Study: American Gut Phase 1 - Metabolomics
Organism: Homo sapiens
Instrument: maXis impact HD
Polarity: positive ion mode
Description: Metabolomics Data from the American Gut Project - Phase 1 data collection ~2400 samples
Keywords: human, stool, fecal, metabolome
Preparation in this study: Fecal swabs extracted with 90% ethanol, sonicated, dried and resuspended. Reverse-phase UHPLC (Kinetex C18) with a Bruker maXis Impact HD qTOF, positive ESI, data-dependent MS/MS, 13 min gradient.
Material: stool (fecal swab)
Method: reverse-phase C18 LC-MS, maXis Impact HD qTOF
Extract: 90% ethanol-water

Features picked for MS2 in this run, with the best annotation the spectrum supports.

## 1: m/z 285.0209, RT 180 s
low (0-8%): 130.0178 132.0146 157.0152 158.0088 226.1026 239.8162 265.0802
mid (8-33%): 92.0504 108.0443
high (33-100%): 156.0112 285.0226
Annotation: [M+H]+ of Sulfachloropyridazine (C10H9ClN4O2S); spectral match. Nc1ccc(S(=O)(=O)Nc2ccc(Cl)nn2)cc1 Ambiguous: Sulfaclozine (Nc1ccc(S(=O)(=O)Nc2cncc(Cl)n2)cc1) fits too. Class: Benzenoids / Benzene and substituted derivatives.
Peaks:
  285.0226 C10H10ClN4O2S+ (precursor)
  156.0112 C6H6NO2S+ (C4H4ClN3 lost)
  108.0443 C6H6NO+ (C4H4ClN3OS lost)

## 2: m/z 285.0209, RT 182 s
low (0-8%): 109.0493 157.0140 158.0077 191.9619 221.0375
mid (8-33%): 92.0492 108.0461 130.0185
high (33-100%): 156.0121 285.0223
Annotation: [M+H]+ of Sulfaclozine (C10H9ClN4O2S); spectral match. Nc1ccc(S(=O)(=O)Nc2cncc(Cl)n2)cc1 Could also be Sulfachloropyridazine (Nc1ccc(S(=O)(=O)Nc2ccc(Cl)nn2)cc1).
Peaks:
  285.0223 C10H10ClN4O2S+ (precursor)
  191.9619 C4H3ClN3O2S+ (C6H7N lost)
  92.0492 C6H6N+ (C4H4ClN3O2S lost)

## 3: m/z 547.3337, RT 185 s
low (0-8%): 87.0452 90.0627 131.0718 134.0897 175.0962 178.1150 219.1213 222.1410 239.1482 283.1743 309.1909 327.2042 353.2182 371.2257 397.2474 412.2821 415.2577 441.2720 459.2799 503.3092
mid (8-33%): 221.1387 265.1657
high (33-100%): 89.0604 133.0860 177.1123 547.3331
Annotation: Ion formula C24H51O13+; adduct and structure open. Likely class: Organooxygen compounds.
Peaks:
  547.3331 C24H51O13+ (precursor)
  459.2799 C20H43O11+ (C4H8O2 lost)
  353.2182 C16H33O8+ (C8H18O5 lost)
  309.1909 C14H29O7+
  283.1743 C12H27O7+
  265.1657 C12H25O6+
  221.1387 C10H21O5+
  219.1213 C10H19O5+
  177.1123 C8H17O4+
  89.0604 C4H9O2+

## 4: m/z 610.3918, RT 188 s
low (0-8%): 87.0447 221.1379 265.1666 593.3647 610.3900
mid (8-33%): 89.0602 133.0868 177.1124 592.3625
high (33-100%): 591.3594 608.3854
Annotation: Not annotated.

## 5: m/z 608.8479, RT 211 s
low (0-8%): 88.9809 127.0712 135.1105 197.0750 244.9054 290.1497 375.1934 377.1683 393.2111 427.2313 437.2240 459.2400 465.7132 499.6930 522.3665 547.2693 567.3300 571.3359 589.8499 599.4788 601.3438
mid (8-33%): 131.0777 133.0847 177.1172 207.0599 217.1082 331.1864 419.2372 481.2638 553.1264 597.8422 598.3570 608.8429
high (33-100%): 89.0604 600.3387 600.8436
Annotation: Unassigned.

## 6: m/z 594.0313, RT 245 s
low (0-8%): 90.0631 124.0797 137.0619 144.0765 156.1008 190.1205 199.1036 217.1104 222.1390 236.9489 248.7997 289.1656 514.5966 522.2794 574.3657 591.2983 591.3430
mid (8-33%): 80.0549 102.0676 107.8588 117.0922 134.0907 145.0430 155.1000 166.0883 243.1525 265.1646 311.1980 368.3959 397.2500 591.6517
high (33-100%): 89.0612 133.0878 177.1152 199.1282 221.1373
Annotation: No confident match or formula.

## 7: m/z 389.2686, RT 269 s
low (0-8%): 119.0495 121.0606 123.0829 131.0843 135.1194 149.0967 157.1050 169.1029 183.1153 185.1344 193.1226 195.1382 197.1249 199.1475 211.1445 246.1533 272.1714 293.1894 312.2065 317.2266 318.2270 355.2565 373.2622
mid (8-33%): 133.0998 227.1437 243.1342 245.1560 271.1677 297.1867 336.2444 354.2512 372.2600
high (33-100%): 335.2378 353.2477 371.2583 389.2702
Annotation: Ion formula C24H37O4+; adduct and structure open.
Peaks:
  389.2702 C24H37O4+ (precursor)
  371.2583 C24H35O3+ (H2O lost)
  353.2477 C24H33O2+ (2 H2O lost)
  336.2444 C24H32O+•
  335.2378 C24H31O+ (3 H2O lost)
  317.2266 C24H29+ (H8O4 lost)
  293.1894 C21H25O+ (C3H12O3 lost)
  271.1677 C18H23O2+ (C6H14O2 lost)
  227.1437 C16H19O+ (C8H18O3 lost)
  199.1475 C15H19+ (C9H18O4 lost)
  195.1382 C12H19O2+ (C12H18O2 lost)
  193.1226 C12H17O2+ (C12H20O2 lost)
  149.0967 C10H13O+
  131.0843 C10H11+
  119.0495 C8H7O+
Possible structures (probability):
  7-Ketodeoxycholic acid, CC(CCC(=O)O)C1CCC2C3C(=O)CC4CC(O)CCC4(C)C3CC(O)C12C as [M+H-H2O]+ (0.30)
  9(11),(5beta)-Cholenic acid-3alpha-ol-12-one, CC(CCC(=O)O)C1CCC2C3CCC4CC(O)CCC4(C)C3=CC(=O)C12C as [M+H]+ (0.07)
  not listed (0.63)

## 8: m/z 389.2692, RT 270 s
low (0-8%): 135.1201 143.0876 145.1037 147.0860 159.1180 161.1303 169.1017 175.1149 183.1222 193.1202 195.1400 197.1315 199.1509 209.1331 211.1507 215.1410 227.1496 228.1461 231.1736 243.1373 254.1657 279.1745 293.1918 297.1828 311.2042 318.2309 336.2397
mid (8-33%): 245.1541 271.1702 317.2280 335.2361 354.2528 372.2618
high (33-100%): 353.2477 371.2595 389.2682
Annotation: Ion formula C24H37O4+; adduct and structure open. Likely class: Steroids and steroid derivatives.
Peaks:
  389.2682 C24H37O4+ (precursor)
  371.2595 C24H35O3+ (H2O lost)
  353.2477 C24H33O2+ (2 H2O lost)
  335.2361 C24H31O+ (3 H2O lost)
  271.1702 C18H23O2+ (C6H14O2 lost)
  245.1541 C16H21O2+ (C8H16O2 lost)
  243.1373 C16H19O2+ (C8H18O2 lost)
  209.1331 C16H17+ (C8H20O4 lost)
  197.1315 C15H17+ (C9H20O4 lost)

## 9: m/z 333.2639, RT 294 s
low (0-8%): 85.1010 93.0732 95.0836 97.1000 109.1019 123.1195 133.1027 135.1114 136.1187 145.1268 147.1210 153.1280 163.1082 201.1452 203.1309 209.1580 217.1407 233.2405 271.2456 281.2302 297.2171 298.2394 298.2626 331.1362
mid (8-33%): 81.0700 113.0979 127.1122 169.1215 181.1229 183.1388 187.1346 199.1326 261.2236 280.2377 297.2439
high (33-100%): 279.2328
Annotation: Likely formula C18H36O5 ([M+H]+, ion C18H37O5+). Likely class: Fatty Acyls.
Peaks:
  279.2328 C18H31O2+ (3 H2O lost)
  181.1229 C11H17O2+ (C7H20O3 lost)
  169.1215 C10H17O2+ (C8H20O3 lost)
  127.1122 C8H15O+
  109.1019 C8H13+
  85.1010 C6H13+
  81.0700 C6H9+

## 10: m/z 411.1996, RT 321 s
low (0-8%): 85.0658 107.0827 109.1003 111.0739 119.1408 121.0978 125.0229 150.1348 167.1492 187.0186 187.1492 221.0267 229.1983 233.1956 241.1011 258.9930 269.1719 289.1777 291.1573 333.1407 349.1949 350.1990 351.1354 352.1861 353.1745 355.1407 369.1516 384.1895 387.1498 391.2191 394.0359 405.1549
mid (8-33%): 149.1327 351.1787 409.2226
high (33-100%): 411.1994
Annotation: Likely formula C19H32O8 ([M+Na]+, ion C19H32NaO8+). Likely class: Carboxylic acids and derivatives.
Peaks:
  411.1994 C19H32NaO8+ (precursor)
  369.1516 C16H26NaO8+ (C3H6 lost)
  269.1719 C13H26NaO4+ (C6H6O4 lost)
  221.0267 C5H10NaO8+ (C14H22 lost)
  149.1327 C11H17+
  125.0229 C6H5O3+
  109.1003 C8H13+

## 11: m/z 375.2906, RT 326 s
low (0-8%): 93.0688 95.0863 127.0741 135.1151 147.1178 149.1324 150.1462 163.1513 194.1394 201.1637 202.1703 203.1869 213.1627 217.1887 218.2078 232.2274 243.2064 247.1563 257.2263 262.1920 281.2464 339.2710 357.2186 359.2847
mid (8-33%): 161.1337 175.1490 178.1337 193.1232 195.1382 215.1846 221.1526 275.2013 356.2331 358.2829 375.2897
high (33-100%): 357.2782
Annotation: Ion formula C24H39O3+; adduct and structure open.
Peaks:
  375.2897 C24H39O3+ (precursor)
  357.2782 C24H37O2+ (H2O lost)
  281.2464 C18H33O2+ (C6H6O lost)
  275.2013 C18H27O2+ (C6H12O lost)
  257.2263 C19H29+ (C5H10O3 lost)
  221.1526 C14H21O2+ (C10H18O lost)
  213.1627 C16H21+ (C8H18O3 lost)
  201.1637 C15H21+ (C9H18O3 lost)
  195.1382 C12H19O2+ (C12H20O lost)
  149.1324 C11H17+
  95.0863 C7H11+
  93.0688 C7H9+

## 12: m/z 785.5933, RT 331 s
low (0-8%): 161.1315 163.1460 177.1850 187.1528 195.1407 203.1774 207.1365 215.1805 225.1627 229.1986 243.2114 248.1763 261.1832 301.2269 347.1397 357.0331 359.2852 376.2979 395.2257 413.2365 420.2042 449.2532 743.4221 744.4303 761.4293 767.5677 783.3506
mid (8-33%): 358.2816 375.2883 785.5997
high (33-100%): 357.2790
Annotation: Ion formula C48H81O8+; adduct and structure open.
Peaks:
  785.5997 C48H81O8+ (precursor)
  375.2883 C24H39O3+
  357.2790 C24H37O2+

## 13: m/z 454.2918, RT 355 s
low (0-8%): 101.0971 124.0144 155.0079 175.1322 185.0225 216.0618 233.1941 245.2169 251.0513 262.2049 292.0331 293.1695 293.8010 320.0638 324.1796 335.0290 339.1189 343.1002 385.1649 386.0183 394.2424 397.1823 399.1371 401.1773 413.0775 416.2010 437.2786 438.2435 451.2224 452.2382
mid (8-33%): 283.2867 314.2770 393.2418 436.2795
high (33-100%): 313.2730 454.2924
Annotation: Lipid: LPE 16:0 (C21H44NO7P, [M+H]+).
Peaks:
  454.2924 C21H45NO7P+ (precursor)
  436.2795 C21H43NO6P+ (H2O lost)
  393.2418 C19H38O6P+ (C2H7NO lost)
  313.2730 C19H37O3+ (C2H8NO4P lost)
  216.0618 C5H15NO6P+
  175.1322 C9H19O3+

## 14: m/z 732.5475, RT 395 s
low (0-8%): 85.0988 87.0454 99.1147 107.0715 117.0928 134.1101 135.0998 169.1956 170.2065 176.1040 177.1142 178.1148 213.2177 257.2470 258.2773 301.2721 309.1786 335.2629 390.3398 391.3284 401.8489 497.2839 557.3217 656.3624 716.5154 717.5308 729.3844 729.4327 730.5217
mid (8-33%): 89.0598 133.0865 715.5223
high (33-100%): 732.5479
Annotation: Ion formula C36H78NO13+; adduct and structure open. Likely class: Organooxygen compounds.
Peaks:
  732.5479 C36H78NO13+ (precursor)
  716.5154 C35H74NO13+ (CH4 lost)
  715.5223 C36H75O13+ (NH3 lost)
  301.2721 C18H37O3+
  258.2773 C16H36NO+
  257.2470 C16H33O2+
  177.1142 C11H15NO+•
  169.1956 C12H25+
  89.0598 C4H9O2+

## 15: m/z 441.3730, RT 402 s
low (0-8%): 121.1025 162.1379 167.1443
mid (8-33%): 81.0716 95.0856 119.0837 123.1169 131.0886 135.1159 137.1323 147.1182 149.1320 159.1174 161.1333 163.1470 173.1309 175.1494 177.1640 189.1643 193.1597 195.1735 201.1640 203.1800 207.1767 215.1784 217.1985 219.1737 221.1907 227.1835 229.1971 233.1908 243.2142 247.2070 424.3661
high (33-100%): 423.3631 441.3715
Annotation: Ion formula C30H49O2+; adduct and structure open. Likely class: Prenol lipids.
Peaks:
  441.3715 C30H49O2+ (precursor)
  423.3631 C30H47O+ (H2O lost)
  233.1908 C16H25O+
  221.1907 C15H25O+
  219.1737 C15H23O+
  215.1784 C16H23+
  203.1800 C15H23+
  201.1640 C15H21+
  195.1735 C13H23O+
  189.1643 C14H21+
  177.1640 C13H21+
  163.1470 C12H19+
  159.1174 C12H15+
  149.1320 C11H17+
  137.1323 C10H17+
  135.1159 C10H15+
  123.1169 C9H15+
  95.0856 C7H11+

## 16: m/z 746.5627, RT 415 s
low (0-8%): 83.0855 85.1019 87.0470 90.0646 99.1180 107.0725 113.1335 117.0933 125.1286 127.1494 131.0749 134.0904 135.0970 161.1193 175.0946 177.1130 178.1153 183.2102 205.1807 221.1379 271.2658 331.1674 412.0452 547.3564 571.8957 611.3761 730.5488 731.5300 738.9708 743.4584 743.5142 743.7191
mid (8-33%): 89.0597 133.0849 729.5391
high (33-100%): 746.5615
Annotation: Likely formula C37H76O13 ([M+NH4]+, ion C37H80NO13+). Likely class: Organooxygen compounds.
Peaks:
  746.5615 C37H80NO13+ (precursor)
  221.1379 C10H21O5+
  205.1807 C11H25O3+
  183.2102 C13H27+
  161.1193 C11H15N+•
  89.0597 C4H9O2+
  85.1019 C6H13+
  83.0855 C6H11+
Possible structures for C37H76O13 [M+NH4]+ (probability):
  CCCCCCCCCCCCCOCCOCCOCCOCCOCCOCCOCCOCCOCCOCCOCCOCCO (0.34)
  CC(C)CCCCCCCCCCOCCOCCOCCOCCOCCOCCOCCOCCOCCOCCOCCOCCO (0.06)
  not listed (0.60)

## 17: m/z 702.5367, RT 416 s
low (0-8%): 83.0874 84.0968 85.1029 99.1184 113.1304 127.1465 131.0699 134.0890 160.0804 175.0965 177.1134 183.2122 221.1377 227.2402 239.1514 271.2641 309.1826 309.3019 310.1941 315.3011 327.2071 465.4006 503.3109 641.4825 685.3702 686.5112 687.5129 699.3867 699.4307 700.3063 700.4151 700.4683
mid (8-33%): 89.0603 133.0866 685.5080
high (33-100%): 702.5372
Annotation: Ion formula C35H76NO12+; adduct and structure open. Likely class: Organooxygen compounds.
Peaks:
  702.5372 C35H76NO12+ (precursor)
  685.5080 C35H73O12+ (NH3 lost)
  641.4825 C33H69O11+ (C2H7NO lost)
  309.1826 C21H25O2+
  271.2641 C17H35O2+
  221.1377 C10H21O5+
  177.1134 C11H15NO+•
  175.0965 C8H15O4+
  131.0699 C6H11O3+
  89.0603 C4H9O2+

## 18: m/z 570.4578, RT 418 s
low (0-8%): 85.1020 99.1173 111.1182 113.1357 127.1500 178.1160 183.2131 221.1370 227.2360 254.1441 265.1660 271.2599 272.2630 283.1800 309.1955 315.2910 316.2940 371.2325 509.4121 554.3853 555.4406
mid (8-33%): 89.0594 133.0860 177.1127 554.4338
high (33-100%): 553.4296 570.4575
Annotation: Likely formula C29H60O9 ([M+NH4]+, ion C29H64NO9+). Likely class: Organooxygen compounds.
Peaks:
  570.4575 C29H64NO9+ (precursor)
  553.4296 C29H61O9+ (NH3 lost)
  221.1370 C10H21O5+
  177.1127 C8H17O4+
  99.1173 C7H15+
  89.0594 C4H9O2+
  85.1020 C6H13+
Possible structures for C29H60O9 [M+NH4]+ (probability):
  CCCCCCCCCCCCCOCCOCCOCCOCCOCCOCCOCCOCCO (0.33)
  CC(C)CCCCCCCCCCOCCOCCOCCOCCOCCOCCOCCOCCO (0.07)
  not listed (0.60)
